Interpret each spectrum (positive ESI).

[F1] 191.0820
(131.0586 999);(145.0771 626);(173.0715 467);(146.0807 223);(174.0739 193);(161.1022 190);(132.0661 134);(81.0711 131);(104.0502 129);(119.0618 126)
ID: Procodazole, O=C(O)CCc1nc2ccccc2[nH]1; C10H10N2O2, [M+H]+. No standard was run. Likely class: Benzimidazoles. Estimated probability 0.96. tR 0.8 min.
Possible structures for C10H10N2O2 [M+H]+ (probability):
Procodazole, O=C(O)CCc1nc2ccccc2[nH]1, p=0.96
other, p=0.04
Fragment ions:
173.0715 C10H9N2O+ (loss of H2O)
145.0771 C9H9N2+ (loss of CH2O2)
131.0586 C8H7N2+ (piece *Cc1nc2ccccc2[nH]1)
119.0618 C7H7N2+ (piece *c1nc2ccccc2[nH]1)
104.0502 C7H6N+ (loss of C3H5NO2)
81.0711 C6H9+

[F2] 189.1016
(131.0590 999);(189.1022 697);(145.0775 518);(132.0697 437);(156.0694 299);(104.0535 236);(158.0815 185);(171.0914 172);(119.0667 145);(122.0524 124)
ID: Likely formula C11H12N2O ([M+H]+, ion C11H13N2O+). Estimated probability 0.96. tR 1.1 min.
Fragment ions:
189.1022 C11H13N2O+ precursor
171.0914 C11H11N2+ (loss of H2O)
145.0775 C9H9N2+ (loss of C2H4O)
131.0590 C8H7N2+ (loss of C3H6O)

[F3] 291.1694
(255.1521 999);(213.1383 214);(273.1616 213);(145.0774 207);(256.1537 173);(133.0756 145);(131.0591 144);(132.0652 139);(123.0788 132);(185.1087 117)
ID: Likely formula C16H22N2O3 ([M+H]+, ion C16H23N2O3+). Estimated probability 0.83. tR 2.7 min.
Fragment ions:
273.1616 C16H21N2O2+ (loss of H2O)
255.1521 C16H19N2O+ (loss of 2 H2O)
213.1383 C14H17N2+ (loss of C2H6O3)
185.1087 C12H13N2+
145.0774 C9H9N2+
133.0756 C8H9N2+
132.0652 C5H10NO3+
131.0591 C8H7N2+
123.0788 C8H11O+

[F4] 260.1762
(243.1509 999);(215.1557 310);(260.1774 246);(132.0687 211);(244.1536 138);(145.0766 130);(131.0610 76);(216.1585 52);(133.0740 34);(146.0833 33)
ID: Likely formula C15H21N3O ([M+H]+, ion C15H22N3O+). Estimated probability 0.99. tR 3.0 min.
Possible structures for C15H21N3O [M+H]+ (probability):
NC(=O)CCCCCCCc1nc2ccccc2[nH]1 (in silico), p=0.18
other, p=0.82
Fragment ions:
260.1774 C15H22N3O+ precursor
243.1509 C15H19N2O+ (loss of NH3)
215.1557 C14H19N2+ (loss of CH3NO)
145.0766 C9H9N2+
131.0610 C8H7N2+

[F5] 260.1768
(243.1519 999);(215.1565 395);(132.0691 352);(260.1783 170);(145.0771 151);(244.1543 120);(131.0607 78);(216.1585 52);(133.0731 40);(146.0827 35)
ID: Likely formula C15H21N3O ([M+H]+, ion C15H22N3O+). Estimated probability 0.99. tR 3.0 min.
Possible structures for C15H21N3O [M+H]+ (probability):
NC(=O)CCCCCCCc1nc2ccccc2[nH]1 (in silico), p=0.18
other, p=0.82
Fragment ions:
260.1783 C15H22N3O+ precursor
243.1519 C15H19N2O+ (loss of NH3)
215.1565 C14H19N2+ (loss of CH3NO)
145.0771 C9H9N2+
131.0607 C8H7N2+

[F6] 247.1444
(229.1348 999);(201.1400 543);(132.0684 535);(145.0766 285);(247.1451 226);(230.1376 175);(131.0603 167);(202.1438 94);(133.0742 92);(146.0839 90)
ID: Ion formula C14H19N2O2+; adduct and structure open. Likely class: Benzimidazoles. Estimated probability 1.00. tR 3.1 min.
Fragment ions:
247.1451 C14H19N2O2+ precursor
229.1348 C14H17N2O+ (loss of H2O)
201.1400 C13H17N2+ (loss of CH2O2)
145.0766 C9H9N2+
131.0603 C8H7N2+

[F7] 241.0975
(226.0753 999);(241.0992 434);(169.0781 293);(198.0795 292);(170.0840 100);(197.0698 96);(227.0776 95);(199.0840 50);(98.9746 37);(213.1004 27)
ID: Likely formula C14H12N2O2 ([M+H]+, ion C14H13N2O2+). Estimated probability 0.98. tR 3.3 min.
Possible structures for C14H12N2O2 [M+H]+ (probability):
2-(1H-benzimidazol-2-yl)-6-methoxyphenol, COc1cccc(-c2nc3ccccc3[nH]2)c1O, p=0.22
4-(1H-benzimidazol-2-yl)-2-methoxyphenol, COc1cc(-c2nc3ccccc3[nH]2)ccc1O, p=0.12
other, p=0.66
Fragment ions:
241.0992 C14H13N2O2+ precursor
197.0698 C12H9N2O+ (loss of C2H4O)
169.0781 C11H9N2+ (loss of C3H4O2)

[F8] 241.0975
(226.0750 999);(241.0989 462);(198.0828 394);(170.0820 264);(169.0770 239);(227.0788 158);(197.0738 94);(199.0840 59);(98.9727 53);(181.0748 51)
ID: Likely formula C14H12N2O2 ([M+H]+, ion C14H13N2O2+). Estimated probability 0.95. tR 3.3 min.
Possible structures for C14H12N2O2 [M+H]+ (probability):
2-(1H-benzimidazol-2-yl)-6-methoxyphenol, COc1cccc(-c2nc3ccccc3[nH]2)c1O, p=0.22
4-(1H-benzimidazol-2-yl)-2-methoxyphenol, COc1cc(-c2nc3ccccc3[nH]2)ccc1O, p=0.12
other, p=0.66
Fragment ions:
241.0989 C14H13N2O2+ precursor
181.0748 C12H9N2+ (loss of C2H4O2)
169.0770 C11H9N2+ (loss of C3H4O2)

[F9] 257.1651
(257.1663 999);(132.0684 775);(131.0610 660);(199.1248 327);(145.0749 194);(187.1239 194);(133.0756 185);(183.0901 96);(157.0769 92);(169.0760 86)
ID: Likely formula C16H20N2O ([M+H]+, ion C16H21N2O+). Estimated probability 0.97. tR 3.3 min.
Fragment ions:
257.1663 C16H21N2O+ precursor
199.1248 C13H15N2+ (loss of C3H6O)
187.1239 C12H15N2+ (loss of C4H6O)
183.0901 C12H11N2+ (loss of C4H10O)
169.0760 C11H9N2+ (loss of C5H12O)
157.0769 C10H9N2+
145.0749 C9H9N2+
133.0756 C8H9N2+
131.0610 C8H7N2+

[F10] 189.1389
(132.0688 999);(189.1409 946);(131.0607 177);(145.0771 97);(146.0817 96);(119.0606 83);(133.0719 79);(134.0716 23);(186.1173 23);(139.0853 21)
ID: Likely formula C12H16N2 ([M+H]+, ion C12H17N2+). Estimated probability 0.98. tR 3.4 min.
Possible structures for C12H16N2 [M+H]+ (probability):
2-pentyl-1H-benzimidazole, CCCCCc1nc2ccccc2[nH]1, p=0.30
2-(3-methylbutyl)-1H-benzimidazole, CC(C)CCc1nc2ccccc2[nH]1, p=0.06
other, p=0.64
Fragment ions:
145.0771 C9H9N2+ (loss of C3H8)
131.0607 C8H7N2+ (loss of C4H10)
119.0606 C7H7N2+ (loss of C5H10)

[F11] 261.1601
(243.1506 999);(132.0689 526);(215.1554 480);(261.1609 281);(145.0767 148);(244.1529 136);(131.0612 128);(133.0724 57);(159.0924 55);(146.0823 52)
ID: Likely formula C15H20N2O2 ([M+H]+, ion C15H21N2O2+). Estimated probability 1.00. tR 3.4 min.
Possible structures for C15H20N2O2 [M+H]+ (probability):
O=C(O)CCCCCCCc1nc2ccccc2[nH]1 (in silico), p=0.21
other, p=0.79
Fragment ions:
261.1609 C15H21N2O2+ precursor
243.1506 C15H19N2O+ (loss of H2O)
215.1554 C14H19N2+ (loss of CH2O2)
159.0924 C10H11N2+
145.0767 C9H9N2+
131.0612 C8H7N2+

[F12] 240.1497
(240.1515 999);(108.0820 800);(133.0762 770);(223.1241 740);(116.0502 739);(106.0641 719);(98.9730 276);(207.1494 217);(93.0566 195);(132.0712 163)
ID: [M+H]+ of C15H17N3. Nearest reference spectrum Ditolylguanidine, Cc1ccccc1N=C(N)Nc1ccccc1C; the fit is partial, so an isomer is as likely. tR 3.5 min.
Fragment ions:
240.1515 C15H18N3+ precursor
223.1241 C15H15N2+ (loss of NH3)
133.0762 C8H9N2+
116.0502 C8H6N+
108.0820 C7H10N+
106.0641 C7H8N+

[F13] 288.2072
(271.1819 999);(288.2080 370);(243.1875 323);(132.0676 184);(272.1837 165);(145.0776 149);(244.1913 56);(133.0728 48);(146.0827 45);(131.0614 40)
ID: Likely formula C17H25N3O ([M+H]+, ion C17H26N3O+). Estimated probability 0.98. tR 3.6 min.
Possible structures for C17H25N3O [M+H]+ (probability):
NC(=O)CCCCCCCCCc1nc2ccccc2[nH]1 (in silico), p=0.14
other, p=0.86
Fragment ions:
288.2080 C17H26N3O+ precursor
271.1819 C17H23N2O+ (loss of NH3)
243.1875 C16H23N2+ (loss of CH3NO)
145.0776 C9H9N2+
131.0614 C8H7N2+

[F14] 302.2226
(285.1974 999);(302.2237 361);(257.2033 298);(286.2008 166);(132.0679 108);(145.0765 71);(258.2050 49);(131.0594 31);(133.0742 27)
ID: Likely formula C18H27N3O ([M+H]+, ion C18H28N3O+). Estimated probability 0.93. tR 3.9 min.
Possible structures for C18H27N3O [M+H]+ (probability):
NC(=O)CCCCCCCCCCc1nc2ccccc2[nH]1 (in silico), p=0.21
other, p=0.79
Fragment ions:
302.2237 C18H28N3O+ precursor
285.1974 C18H25N2O+ (loss of NH3)
257.2033 C17H25N2+ (loss of CH3NO)
145.0765 C9H9N2+

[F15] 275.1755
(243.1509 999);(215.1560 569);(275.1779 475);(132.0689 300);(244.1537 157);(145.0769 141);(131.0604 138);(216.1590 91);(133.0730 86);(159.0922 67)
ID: Likely formula C16H22N2O2 ([M+H]+, ion C16H23N2O2+). Estimated probability 0.99. tR 3.9 min.
Possible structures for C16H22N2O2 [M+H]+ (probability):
COC(=O)CCCCCCCc1nc2ccccc2[nH]1 (in silico), p=0.22
other, p=0.78
Fragment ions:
275.1779 C16H23N2O2+ precursor
243.1509 C15H19N2O+ (loss of CH4O)
215.1560 C14H19N2+ (loss of C2H4O2)
159.0922 C10H11N2+
145.0769 C9H9N2+
131.0604 C8H7N2+

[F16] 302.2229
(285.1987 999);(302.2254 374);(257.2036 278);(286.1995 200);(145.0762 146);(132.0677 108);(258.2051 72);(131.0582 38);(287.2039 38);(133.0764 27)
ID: Likely formula C18H27N3O ([M+H]+, ion C18H28N3O+). Estimated probability 0.91. tR 3.9 min.
Possible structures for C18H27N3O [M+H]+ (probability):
NC(=O)CCCCCCCCCCc1nc2ccccc2[nH]1 (in silico), p=0.21
other, p=0.79
Fragment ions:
302.2254 C18H28N3O+ precursor
285.1987 C18H25N2O+ (loss of NH3)
257.2036 C17H25N2+ (loss of CH3NO)
145.0762 C9H9N2+

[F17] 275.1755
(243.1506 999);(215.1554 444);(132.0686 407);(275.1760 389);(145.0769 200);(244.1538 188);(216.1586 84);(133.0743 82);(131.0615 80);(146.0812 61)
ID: Likely formula C16H22N2O2 ([M+H]+, ion C16H23N2O2+). Estimated probability 0.99. tR 3.9 min.
Possible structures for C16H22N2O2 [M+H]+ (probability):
COC(=O)CCCCCCCc1nc2ccccc2[nH]1 (in silico), p=0.22
other, p=0.78
Fragment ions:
275.1760 C16H23N2O2+ precursor
243.1506 C15H19N2O+ (loss of CH4O)
215.1554 C14H19N2+ (loss of C2H4O2)
145.0769 C9H9N2+
131.0615 C8H7N2+

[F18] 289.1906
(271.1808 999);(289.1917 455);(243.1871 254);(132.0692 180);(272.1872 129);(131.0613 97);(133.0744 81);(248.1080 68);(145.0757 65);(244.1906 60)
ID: Likely formula C17H24N2O2 ([M+H]+, ion C17H25N2O2+). Estimated probability 0.97. tR 4.0 min.
Possible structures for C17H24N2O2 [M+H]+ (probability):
O=C(O)CCCCCCCCCc1nc2ccccc2[nH]1 (in silico), p=0.19
other, p=0.81
Fragment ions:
289.1917 C17H25N2O2+ precursor
271.1808 C17H23N2O+ (loss of H2O)
243.1871 C16H23N2+ (loss of CH2O2)
145.0757 C9H9N2+
131.0613 C8H7N2+

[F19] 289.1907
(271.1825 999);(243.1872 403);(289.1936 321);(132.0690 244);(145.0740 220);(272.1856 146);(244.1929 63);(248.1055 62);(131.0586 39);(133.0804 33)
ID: Likely formula C17H24N2O2 ([M+H]+, ion C17H25N2O2+). Estimated probability 0.96. tR 4.0 min.
Possible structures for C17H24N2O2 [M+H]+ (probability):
O=C(O)CCCCCCCCCc1nc2ccccc2[nH]1 (in silico), p=0.19
other, p=0.81
Fragment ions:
289.1936 C17H25N2O2+ precursor
271.1825 C17H23N2O+ (loss of H2O)
243.1872 C16H23N2+ (loss of CH2O2)

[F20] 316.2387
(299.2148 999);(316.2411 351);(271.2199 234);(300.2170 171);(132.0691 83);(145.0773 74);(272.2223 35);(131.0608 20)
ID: Likely formula C19H29N3O ([M+H]+, ion C19H30N3O+). Estimated probability 0.98. tR 4.2 min.
Possible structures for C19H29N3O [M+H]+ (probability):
NC(=O)CCCCCCCCCCCc1nc2ccccc2[nH]1 (in silico), p=0.21
other, p=0.79
Fragment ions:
316.2411 C19H30N3O+ precursor
299.2148 C19H27N2O+ (loss of NH3)
271.2199 C18H27N2+ (loss of CH3NO)
145.0773 C9H9N2+

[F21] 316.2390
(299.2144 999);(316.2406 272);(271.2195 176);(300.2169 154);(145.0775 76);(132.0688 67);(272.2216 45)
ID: Likely formula C19H29N3O ([M+H]+, ion C19H30N3O+). Estimated probability 0.98. tR 4.2 min.
Possible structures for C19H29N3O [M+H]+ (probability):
NC(=O)CCCCCCCCCCCc1nc2ccccc2[nH]1 (in silico), p=0.21
other, p=0.79
Fragment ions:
316.2406 C19H30N3O+ precursor
299.2144 C19H27N2O+ (loss of NH3)
271.2195 C18H27N2+ (loss of CH3NO)
145.0775 C9H9N2+

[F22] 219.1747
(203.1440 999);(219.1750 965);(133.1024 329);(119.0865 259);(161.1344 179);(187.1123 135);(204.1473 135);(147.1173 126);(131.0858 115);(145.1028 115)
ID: Ion formula C15H23O+; adduct and structure open. Estimated probability 1.00. tR 4.4 min.
Fragment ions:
219.1750 C15H23O+ precursor
203.1440 C14H19O+ (loss of CH4)
161.1344 C12H17+ (loss of C3H6O)
147.1173 C11H15+ (loss of C4H8O)
145.1028 C11H13+ (loss of C4H10O)
133.1024 C10H13+ (loss of C5H10O)
131.0858 C10H11+ (loss of C5H12O)
119.0865 C9H11+

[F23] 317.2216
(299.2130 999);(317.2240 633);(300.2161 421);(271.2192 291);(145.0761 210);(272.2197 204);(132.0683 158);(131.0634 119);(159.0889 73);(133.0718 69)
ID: Likely formula C19H28N2O2 ([M+H]+, ion C19H29N2O2+). Estimated probability 0.95. tR 4.6 min.
Possible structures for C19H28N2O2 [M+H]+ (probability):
O=C(O)CCCCCCCCCCCc1nc2ccccc2[nH]1 (in silico), p=0.22
other, p=0.78
Fragment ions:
317.2240 C19H29N2O2+ precursor
299.2130 C19H27N2O+ (loss of H2O)
271.2192 C18H27N2+ (loss of CH2O2)
145.0761 C9H9N2+

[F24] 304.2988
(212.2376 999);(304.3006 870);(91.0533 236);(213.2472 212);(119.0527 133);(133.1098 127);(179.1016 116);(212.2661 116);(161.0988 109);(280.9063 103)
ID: Ion formula C21H38N+; adduct and structure open. Estimated probability 0.99. tR 6.4 min.
Fragment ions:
304.3006 C21H38N+ precursor
212.2376 C14H30N+ (loss of C7H8)
91.0533 C7H7+

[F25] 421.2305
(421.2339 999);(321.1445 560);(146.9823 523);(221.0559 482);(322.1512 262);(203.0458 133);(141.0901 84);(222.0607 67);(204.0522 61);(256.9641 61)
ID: Likely formula C18H39O7P ([M+Na]+, ion C18H39NaO7P+). Estimated probability 1.00. tR 7.5 min.
Possible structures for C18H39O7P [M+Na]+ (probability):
Tri(butoxyethyl)phosphate, CCCCOCCOP(=O)(OCCOCCCC)OCCOCCCC, p=0.42
tris[2-(2-methylpropoxy)ethyl] phosphate, CC(C)COCCOP(=O)(OCCOCC(C)C)OCCOCC(C)C, p=0.15
tris[1-(2-methylpropoxy)ethyl] phosphate, CC(C)COC(C)OP(=O)(OC(C)OCC(C)C)OC(C)OCC(C)C, p=0.04
other, p=0.39
Fragment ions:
421.2339 C18H39NaO7P+ precursor
321.1445 C12H27NaO6P+
146.9823 C2H5NaO4P+

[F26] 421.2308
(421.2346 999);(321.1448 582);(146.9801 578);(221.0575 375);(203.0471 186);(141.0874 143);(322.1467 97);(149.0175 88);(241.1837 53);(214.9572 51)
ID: Likely formula C18H39O7P ([M+Na]+, ion C18H39NaO7P+). Estimated probability 0.93. tR 7.5 min.
Possible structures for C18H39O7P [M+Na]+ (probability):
Tri(butoxyethyl)phosphate, CCCCOCCOP(=O)(OCCOCCCC)OCCOCCCC, p=0.16
other, p=0.84
Fragment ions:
421.2346 C18H39NaO7P+ precursor
321.1448 C12H27NaO6P+
146.9801 C2H5NaO4P+
141.0874 C6H14NaO2+

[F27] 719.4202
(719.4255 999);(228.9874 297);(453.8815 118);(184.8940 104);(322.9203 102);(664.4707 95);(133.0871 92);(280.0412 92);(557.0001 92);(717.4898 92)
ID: No annotation. tR 9.1 min.

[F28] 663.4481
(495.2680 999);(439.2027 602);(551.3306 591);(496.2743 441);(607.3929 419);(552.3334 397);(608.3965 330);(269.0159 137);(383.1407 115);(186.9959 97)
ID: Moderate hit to Tris(2,4-di-tert-butylphenyl)phosphate, CC(C)(C)c1ccc(OP(=O)(Oc2ccc(C(C)(C)C)cc2C(C)(C)C)Oc2ccc(C(C)(C)C)cc2C(C)(C)C)c(C(C)(C)C)c1; C42H63O4P as [M+H]+. The formula is firmer than the structure. tR 9.4 min.
Fragment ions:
607.3929 C38H56O4P+ (loss of C4H8)
551.3306 C34H48O4P+
495.2680 C30H40O4P+
439.2027 C26H32O4P+
383.1407 C22H24O4P+

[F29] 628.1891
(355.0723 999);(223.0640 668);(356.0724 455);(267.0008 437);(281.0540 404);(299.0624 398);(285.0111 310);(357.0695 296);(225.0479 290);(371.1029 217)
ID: Precursor ion composition C27H34NO16+; no structure assigned. tR 9.8 min.
Fragment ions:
355.0723 C8H19O15+
299.0624 C9H15O11+

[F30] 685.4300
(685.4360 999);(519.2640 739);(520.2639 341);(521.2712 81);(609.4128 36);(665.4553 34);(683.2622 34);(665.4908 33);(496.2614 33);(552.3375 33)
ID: Ion formula C42H63NaO4P+; adduct and structure open. Another ion of the same compound would help confirm this. Estimated probability 0.90. tR 10.0 min.

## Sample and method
Acquired on: impact
Material: sea surface water
Extract: carbon solid-phase filter
Method: injection 20 uL
Title: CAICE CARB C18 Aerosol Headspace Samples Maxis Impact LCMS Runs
Keywords: CAICE
